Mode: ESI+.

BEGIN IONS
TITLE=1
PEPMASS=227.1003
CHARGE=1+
227.100 100 C8H16N2NaO4+ precursor
182.079 57 C7H13NNaO3+ loss of CH3NO
90.977 19
210.074 8 C8H13NNaO4+ loss of NH3
END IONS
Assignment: C8H16N2NaO4+; most likely C8H16N2O4 as [M+Na]+. No structure assigned. Likely class: Carboxylic acids and derivatives. (p = 0.96). Observed at 0.3 min.
Chance of each structure for C8H16N2O4 [M+Na]+: N(6)-acetyl-N(6)-hydroxy-lysine, CC(=O)N(O)CCCCC(N)C(=O)O 0.40; 6-(acetyloxyamino)-2-aminohexanoic acid, CC(=O)ONCCCCC(N)C(=O)O 0.04; not listed 0.56

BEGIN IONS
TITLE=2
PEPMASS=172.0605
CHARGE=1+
126.055 100 C6H8NO2+ loss of CH2O2
172.060 62 C7H10NO4+ precursor
98.060 45 C5H8NO+ loss of C2H2O3
80.050 23 C5H6N+ loss of C2H4O4
144.066 20 C6H10NO3+ loss of CO
108.044 8 C6H6NO+ loss of CH2O2 + H2O
82.065 3
END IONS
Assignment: C7H10NO4+; most likely C7H9NO4 as [M+H]+. No structure assigned. (p = 0.71). Observed at 0.3 min.
Chance of each structure for C7H9NO4 [M+H]+: 2,3,4,5-tetrahydrodipicolinic acid, O=C(O)C1=NC(C(=O)O)CCC1 0.45; 1,2,3,4-tetrahydropyridine-2,5-dicarboxylic acid, O=C(O)C1=CNC(C(=O)O)CC1 0.03; not listed 0.52

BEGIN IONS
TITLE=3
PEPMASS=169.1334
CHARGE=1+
100.076 100 C5H10NO+ loss of C4H7N
152.071 14
169.134 13 C9H17N2O+ precursor
128.019 4
END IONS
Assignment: Composition C9H17N2O+; not identified further. (p = 0.99). Observed at 0.4 min.

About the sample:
Species: Escherichia coli
MS platform: Q Exactive
Preparation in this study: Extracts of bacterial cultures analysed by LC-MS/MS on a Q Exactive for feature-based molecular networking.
Strain: Nissle
Dataset: LC-MS viewer Example Data E. coli Nissel
